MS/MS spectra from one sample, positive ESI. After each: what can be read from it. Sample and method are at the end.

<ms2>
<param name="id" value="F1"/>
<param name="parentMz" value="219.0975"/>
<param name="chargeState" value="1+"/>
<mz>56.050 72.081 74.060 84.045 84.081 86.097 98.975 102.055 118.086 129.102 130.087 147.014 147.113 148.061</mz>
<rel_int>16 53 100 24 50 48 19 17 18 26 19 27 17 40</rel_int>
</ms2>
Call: Ion C8H15N2O5+, likely [M+H]+ of C8H14N2O5; structure open. Confidence 0.96. Observed at 0.3 min.
Chance of each structure for C8H14N2O5 [M+H]+: 0.47 Alanine glutamate, CC(N)C(=O)NC(CCC(=O)O)C(=O)O; 0.53 other
Assigned peaks: 56.050 = C3H6N+; 72.081 = C4H10N+; 74.060 = C3H8NO+; 84.045 = C4H6NO+; 84.081 = C5H10N+; 86.097 = C5H12N+; 102.055 = C4H8NO2+; 118.086 = C5H12NO2+; 129.102 = C6H13N2O+ (C2H2O4 lost); 130.087 = C6H12NO2+ (C2H3NO3 lost); 147.113 = C6H15N2O2+ (C2O3 lost); 148.061 = C5H10NO4+ (C3H5NO lost)

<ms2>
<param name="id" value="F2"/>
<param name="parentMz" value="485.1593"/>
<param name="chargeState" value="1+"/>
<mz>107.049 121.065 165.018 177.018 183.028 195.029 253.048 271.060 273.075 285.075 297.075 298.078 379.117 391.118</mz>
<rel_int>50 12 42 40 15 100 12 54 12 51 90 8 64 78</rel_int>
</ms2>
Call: Ion C29H25O7+, likely [M+H]+ of C29H24O7; structure open. Confidence 1.00. Observed at 5.8 min.
Assigned peaks: 107.049 = C7H7O+; 121.065 = C8H9O+; 165.018 = C8H5O4+; 177.018 = C9H5O4+; 183.028 = C8H7O5+; 195.029 = C9H7O5+; 271.060 = C15H11O5+; 273.075 = C15H13O5+; 285.075 = C16H13O5+; 297.075 = C17H13O5+; 379.117 = C22H19O6+; 391.118 = C23H19O6+ (C6H6O lost)

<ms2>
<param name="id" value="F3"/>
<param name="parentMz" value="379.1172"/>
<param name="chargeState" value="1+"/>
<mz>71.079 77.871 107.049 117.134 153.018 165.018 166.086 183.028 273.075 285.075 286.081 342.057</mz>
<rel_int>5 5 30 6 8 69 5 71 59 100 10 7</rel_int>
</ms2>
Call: Ion C22H19O6+, likely [M+H]+ of C22H18O6; structure open. Confidence 0.99. Observed at 5.2 min.
Chance of each structure for C22H18O6 [M+H]+: 0.13 Phelligrin A, O=C1CC(c2ccc(O)cc2)Oc2cc(O)c(Cc3ccccc3O)c(O)c21; 0.04 O=C1CC(c2ccc(O)cc2)Oc2c(Cc3ccccc3O)c(O)cc(O)c21 (in silico); 0.83 other
Assigned peaks: 107.049 = C7H7O+; 153.018 = C7H5O4+; 165.018 = C8H5O4+; 183.028 = C8H7O5+; 273.075 = C15H13O5+; 285.075 = C16H13O5+ (C6H6O lost)

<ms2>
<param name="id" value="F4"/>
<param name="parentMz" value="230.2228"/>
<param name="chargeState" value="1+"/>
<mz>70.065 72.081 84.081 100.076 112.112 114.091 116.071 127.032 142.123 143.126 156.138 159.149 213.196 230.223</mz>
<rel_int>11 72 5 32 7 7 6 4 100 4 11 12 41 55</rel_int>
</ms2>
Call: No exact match. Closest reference: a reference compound, CCCC(=O)NCCCCNCCCN ([M+H]+ 216.2070), shifted by +14.0157 (+CH2). That gives C12H27N3O ([M+H]+). Reads as one more CH2 (methylated form or homolog). The scaffold is a hypothesis. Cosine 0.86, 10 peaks. Observed at 0.4 min.
Assigned peaks: 70.065 = C4H8N+; 72.081 = C4H10N+; 84.081 = C5H10N+; 100.076 = C5H10NO+; 112.112 = C7H14N+; 114.091 = C6H12NO+; 142.123 = C8H16NO+ (C4H12N2 lost); 156.138 = C9H18NO+ (C3H10N2 lost); 159.149 = C8H19N2O+ (C4H9N lost); 213.196 = C12H25N2O+ (NH3 lost); 230.223 = C12H28N3O+ (precursor)

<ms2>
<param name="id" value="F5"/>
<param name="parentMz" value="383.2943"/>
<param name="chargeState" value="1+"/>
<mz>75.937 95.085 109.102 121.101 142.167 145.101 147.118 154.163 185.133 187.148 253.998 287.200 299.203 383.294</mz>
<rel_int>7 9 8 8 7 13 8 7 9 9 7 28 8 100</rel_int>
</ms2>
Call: Ion formula C26H39O2+; adduct and structure open. Confidence 0.93. Observed at 6.7 min.
Assigned peaks: 95.085 = C7H11+; 109.102 = C8H13+; 121.101 = C9H13+; 145.101 = C11H13+; 185.133 = C14H17+; 187.148 = C14H19+; 287.200 = C19H27O2+ (C7H12 lost); 383.294 = C26H39O2+ (precursor)

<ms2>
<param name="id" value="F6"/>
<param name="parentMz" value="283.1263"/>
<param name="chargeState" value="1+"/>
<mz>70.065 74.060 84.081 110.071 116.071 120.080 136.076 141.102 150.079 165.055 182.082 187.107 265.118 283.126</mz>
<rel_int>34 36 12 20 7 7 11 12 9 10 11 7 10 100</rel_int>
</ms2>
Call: Ion formula C11H20N2NaO5+; adduct and structure open. This ion alone may not settle the call. Confidence 0.92. Observed at 0.4 min.
Assigned peaks: 70.065 = C4H8N+; 74.060 = C3H8NO+; 84.081 = C5H10N+; 116.071 = C5H10NO2+; 120.080 = C8H10N+; 136.076 = C8H10NO+; 141.102 = C7H13N2O+; 150.079 = C8H10N2O+•; 165.055 = C9H9O3+; 182.082 = C9H12NO3+; 187.107 = C8H15N2O3+ (C3H5NaO2 lost); 283.126 = C11H20N2NaO5+ (precursor)

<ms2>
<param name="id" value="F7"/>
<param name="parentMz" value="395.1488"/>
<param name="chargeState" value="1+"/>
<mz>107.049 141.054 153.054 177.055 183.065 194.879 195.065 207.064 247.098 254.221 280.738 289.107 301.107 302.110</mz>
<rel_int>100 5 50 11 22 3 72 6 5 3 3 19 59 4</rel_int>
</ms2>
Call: Ion formula C23H23O6+; adduct and structure open. Likely class: Diarylheptanoids. Confidence 1.00. Observed at 5.6 min.
Assigned peaks: 107.049 = C7H7O+; 141.054 = C7H9O3+; 153.054 = C8H9O3+; 177.055 = C10H9O3+; 183.065 = C9H11O4+; 195.065 = C10H11O4+; 207.064 = C11H11O4+; 289.107 = C16H17O5+; 301.107 = C17H17O5+ (C6H6O lost)

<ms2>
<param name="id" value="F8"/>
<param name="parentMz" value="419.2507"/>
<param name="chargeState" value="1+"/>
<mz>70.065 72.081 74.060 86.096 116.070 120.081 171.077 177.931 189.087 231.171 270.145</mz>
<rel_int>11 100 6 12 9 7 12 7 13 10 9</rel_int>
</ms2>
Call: Ion C18H35N4O7+, likely [M+H]+ of C18H34N4O7; structure open. Confidence 0.95. Observed at 2.3 min.
Chance of each structure for C18H34N4O7 [M+H]+: 0.22 CC(C)CC(NC(=O)C(NC(=O)C(NC(=O)C(N)CO)C(C)O)C(C)C)C(=O)O; 0.03 CCC(C)C(NC(=O)C(NC(=O)C(NC(=O)C(N)CO)C(C)O)C(C)C)C(=O)O (in silico); 0.75 other
Assigned peaks: 70.065 = C4H8N+; 72.081 = C4H10N+; 74.060 = C3H8NO+; 86.096 = C5H12N+; 116.070 = C5H10NO2+; 120.081 = C8H10N+; 171.077 = C7H11N2O3+; 189.087 = C7H13N2O4+; 231.171 = C11H23N2O3+; 270.145 = C12H20N3O4+

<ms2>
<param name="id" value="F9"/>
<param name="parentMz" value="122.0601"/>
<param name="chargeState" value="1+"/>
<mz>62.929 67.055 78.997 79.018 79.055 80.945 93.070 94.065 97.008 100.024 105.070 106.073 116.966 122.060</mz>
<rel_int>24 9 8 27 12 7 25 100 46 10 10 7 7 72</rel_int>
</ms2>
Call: Ion formula C7H8NO+; adduct and structure open. Confidence 0.95. Observed at 2.5 min.
Assigned peaks: 67.055 = C5H7+ (C2HNO lost); 79.018 = C5H3O+ (C2H5N lost); 79.055 = C6H7+ (HNCO lost); 94.065 = C6H8N+ (CO lost); 122.060 = C7H8NO+ (precursor)

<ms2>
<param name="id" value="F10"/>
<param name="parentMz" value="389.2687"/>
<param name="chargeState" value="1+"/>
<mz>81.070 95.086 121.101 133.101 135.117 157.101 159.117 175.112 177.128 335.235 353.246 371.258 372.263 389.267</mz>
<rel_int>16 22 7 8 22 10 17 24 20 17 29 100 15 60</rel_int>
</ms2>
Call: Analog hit: Deoxycholic acid | CC(CCC(=O)O)C1CCC2C3CCC4CC(O)CCC4(C)C3CC(O)C12C | [M+H-H2O]+ | delta +13.9793 | +O -H2. That gives C24H37O4+. The link is tentative. Observed at 4.9 min.
Assigned peaks: 81.070 = C6H9+; 95.086 = C7H11+; 121.101 = C9H13+; 133.101 = C10H13+; 135.117 = C10H15+; 157.101 = C12H13+; 159.117 = C12H15+; 175.112 = C12H15O+; 177.128 = C12H17O+; 371.258 = C24H35O3+ (H2O lost); 389.267 = C24H37O4+ (precursor)

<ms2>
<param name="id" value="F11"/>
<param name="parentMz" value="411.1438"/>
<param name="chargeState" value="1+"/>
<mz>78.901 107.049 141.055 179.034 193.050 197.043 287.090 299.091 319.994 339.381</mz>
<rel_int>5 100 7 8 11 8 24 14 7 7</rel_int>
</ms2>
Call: Ion C23H23O7+, likely [M+H]+ of C23H22O7; structure open. Likely class: Diarylheptanoids. Confidence 0.95. Observed at 5.0 min.
Assigned peaks: 107.049 = C7H7O+; 141.055 = C7H9O3+; 179.034 = C9H7O4+; 193.050 = C10H9O4+; 287.090 = C16H15O5+; 299.091 = C17H15O5+

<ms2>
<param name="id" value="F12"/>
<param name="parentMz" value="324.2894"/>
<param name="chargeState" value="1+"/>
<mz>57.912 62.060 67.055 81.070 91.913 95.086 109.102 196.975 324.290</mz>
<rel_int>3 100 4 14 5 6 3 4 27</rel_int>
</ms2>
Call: NAE 18:2, C20H37NO2, [M+H]+; N-acylethanolamine by its class-specific fragments. Observed at 7.0 min.
Assigned peaks: 62.060 = C2H8NO+; 67.055 = C5H7+; 81.070 = C6H9+; 95.086 = C7H11+; 324.290 = C20H38NO2+ (precursor)

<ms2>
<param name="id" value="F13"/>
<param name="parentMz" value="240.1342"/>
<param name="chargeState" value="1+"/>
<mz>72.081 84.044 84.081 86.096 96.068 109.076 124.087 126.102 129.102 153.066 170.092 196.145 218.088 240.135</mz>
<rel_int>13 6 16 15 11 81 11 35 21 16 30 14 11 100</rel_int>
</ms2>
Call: Ion C11H18N3O3+, likely [M+H]+ of C11H17N3O3; structure open. Confidence 0.93. Observed at 0.4 min.
Chance of each structure for C11H17N3O3 [M+H]+: 0.22 CCCC(=O)NC(Cc1cncn1C)C(=O)O (in silico); 0.78 other
Assigned peaks: 72.081 = C4H10N+; 84.044 = C4H6NO+; 84.081 = C5H10N+; 86.096 = C5H12N+; 109.076 = C6H9N2+; 124.087 = C6H10N3+; 126.102 = C6H12N3+; 129.102 = C6H13N2O+; 153.066 = C7H9N2O2+ (C4H9NO lost); 170.092 = C7H12N3O2+ (C4H6O lost); 196.145 = C10H18N3O+ (CO2 lost); 240.135 = C11H18N3O3+ (precursor)

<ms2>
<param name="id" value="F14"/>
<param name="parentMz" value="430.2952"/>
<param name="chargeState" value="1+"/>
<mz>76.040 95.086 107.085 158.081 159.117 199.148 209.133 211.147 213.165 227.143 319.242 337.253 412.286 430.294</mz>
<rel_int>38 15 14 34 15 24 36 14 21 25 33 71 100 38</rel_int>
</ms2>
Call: Ion formula C26H40NO4+; adduct and structure open. Confidence 1.00. Observed at 4.5 min.
Assigned peaks: 76.040 = C2H6NO2+; 95.086 = C7H11+; 107.085 = C8H11+; 158.081 = C7H12NO3+; 159.117 = C12H15+; 199.148 = C15H19+; 209.133 = C16H17+; 211.147 = C16H19+; 213.165 = C16H21+; 227.143 = C16H19O+; 319.242 = C24H31+; 337.253 = C24H33O+ (C2H7NO3 lost); 412.286 = C26H38NO3+ (H2O lost); 430.294 = C26H40NO4+ (precursor)

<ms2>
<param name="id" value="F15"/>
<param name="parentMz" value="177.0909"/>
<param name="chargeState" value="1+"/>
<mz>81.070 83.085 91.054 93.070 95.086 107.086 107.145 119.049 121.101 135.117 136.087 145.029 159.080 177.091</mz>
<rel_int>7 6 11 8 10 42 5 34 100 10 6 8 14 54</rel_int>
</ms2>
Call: Ion formula C11H13O2+; adduct and structure open. Confidence 1.00. Observed at 3.7 min.
Assigned peaks: 81.070 = C6H9+ (C5H4O2 lost); 91.054 = C7H7+ (C4H6O2 lost); 93.070 = C7H9+ (C4H4O2 lost); 95.086 = C7H11+ (C4H2O2 lost); 107.086 = C8H11+ (C3H2O2 lost); 119.049 = C8H7O+ (C3H6O lost); 121.101 = C9H13+ (C2O2 lost); 159.080 = C11H11O+ (H2O lost); 177.091 = C11H13O2+ (precursor)

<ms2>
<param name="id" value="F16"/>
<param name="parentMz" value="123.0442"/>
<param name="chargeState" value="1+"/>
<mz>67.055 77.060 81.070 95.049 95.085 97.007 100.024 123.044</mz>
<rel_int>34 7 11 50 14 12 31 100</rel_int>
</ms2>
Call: Ion formula C7H7O2+; adduct and structure open. Confidence 1.00. Observed at 2.2 min.
Assigned peaks: 67.055 = C5H7+ (C2O2 lost); 95.049 = C6H7O+ (CO lost); 123.044 = C7H7O2+ (precursor)

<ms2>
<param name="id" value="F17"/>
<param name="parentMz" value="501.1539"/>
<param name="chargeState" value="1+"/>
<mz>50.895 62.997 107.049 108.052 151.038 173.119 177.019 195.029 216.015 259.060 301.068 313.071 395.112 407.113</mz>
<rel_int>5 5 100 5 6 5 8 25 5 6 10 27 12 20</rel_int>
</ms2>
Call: Ion C29H25O8+, likely [M+H]+ of C29H24O8; structure open. Confidence 0.93. Observed at 5.3 min.
Chance of each structure for C29H24O8 [M+H]+: 0.13 gericudranin D, O=C1c2c(O)c(Cc3ccc(O)cc3)c(O)c(Cc3ccc(O)cc3)c2OC(c2ccc(O)cc2)C1O; 0.87 other
Assigned peaks: 107.049 = C7H7O+; 151.038 = C8H7O3+; 177.019 = C9H5O4+; 195.029 = C9H7O5+; 259.060 = C14H11O5+; 313.071 = C17H13O6+; 395.112 = C22H19O7+; 407.113 = C23H19O7+ (C6H6O lost)

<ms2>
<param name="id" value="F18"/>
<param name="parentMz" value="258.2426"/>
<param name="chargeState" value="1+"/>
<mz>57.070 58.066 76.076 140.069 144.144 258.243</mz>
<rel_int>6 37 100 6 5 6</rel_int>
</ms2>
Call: Ion formula C15H32NO2+; adduct and structure open. Confidence 0.99. Observed at 5.9 min.
Assigned peaks: 57.070 = C4H9+; 58.066 = C3H8N+; 76.076 = C3H10NO+; 258.243 = C15H32NO2+ (precursor)

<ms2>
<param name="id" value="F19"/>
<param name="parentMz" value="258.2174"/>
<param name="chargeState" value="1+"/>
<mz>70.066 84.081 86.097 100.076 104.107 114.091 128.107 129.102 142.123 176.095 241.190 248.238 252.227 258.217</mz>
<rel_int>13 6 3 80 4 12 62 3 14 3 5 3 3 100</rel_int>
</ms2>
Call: Ion C13H28N3O2+, likely [M+H]+ of C13H27N3O2; structure open. Confidence 0.86. Observed at 0.5 min.
Chance of each structure for C13H27N3O2 [M+H]+: 0.12 CCCC(=O)NCCCCNCCCNC(C)=O (in silico); 0.07 CCCC(=O)NCCCNCCCCNC(C)=O (in silico); 0.81 other
Assigned peaks: 70.066 = C4H8N+; 84.081 = C5H10N+; 100.076 = C5H10NO+; 104.107 = C5H14NO+; 114.091 = C6H12NO+; 128.107 = C7H14NO+; 142.123 = C8H16NO+; 258.217 = C13H28N3O2+ (precursor)

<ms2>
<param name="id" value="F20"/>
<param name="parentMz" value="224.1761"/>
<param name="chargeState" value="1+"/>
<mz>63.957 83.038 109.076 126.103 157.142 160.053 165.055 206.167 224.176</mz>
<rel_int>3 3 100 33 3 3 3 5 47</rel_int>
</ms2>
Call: Ion C12H22N3O+, likely [M+H]+ of C12H21N3O; structure open. Confidence 0.99. Observed at 2.2 min.
Assigned peaks: 109.076 = C6H9N2+; 126.103 = C6H12N3+ (C6H10O lost); 224.176 = C12H22N3O+ (precursor)

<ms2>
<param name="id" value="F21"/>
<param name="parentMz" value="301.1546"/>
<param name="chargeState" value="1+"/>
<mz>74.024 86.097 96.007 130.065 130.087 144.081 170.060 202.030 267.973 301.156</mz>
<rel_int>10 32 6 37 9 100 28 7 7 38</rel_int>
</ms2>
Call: Ion formula C17H21N2O3+; adduct and structure open. Confidence 0.99. Observed at 3.0 min.
Assigned peaks: 74.024 = C2H4NO2+; 86.097 = C5H12N+; 130.065 = C9H8N+; 130.087 = C6H12NO2+; 144.081 = C10H10N+; 170.060 = C11H8NO+; 301.156 = C17H21N2O3+ (precursor)

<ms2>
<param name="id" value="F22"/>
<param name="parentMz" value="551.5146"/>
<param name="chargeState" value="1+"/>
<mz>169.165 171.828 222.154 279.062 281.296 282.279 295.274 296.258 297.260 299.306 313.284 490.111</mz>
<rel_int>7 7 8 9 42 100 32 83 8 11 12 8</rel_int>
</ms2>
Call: Tentative composition C34H67N2O3+. Confidence 0.84. Observed at 9.3 min.
Assigned peaks: 281.296 = C18H37N2+; 282.279 = C18H36NO+; 295.274 = C18H35N2O+; 296.258 = C18H34NO2+; 299.306 = C18H39N2O+; 313.284 = C18H37N2O2+

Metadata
Organism: Rattus
MS platform: Q Exactive
Preparation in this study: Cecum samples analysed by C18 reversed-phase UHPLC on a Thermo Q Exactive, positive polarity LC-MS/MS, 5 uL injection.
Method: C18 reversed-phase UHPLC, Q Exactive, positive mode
Material: cecum
Dataset: SEED - Rat Cecum
Tags: SEED, CMI, rat, cecum
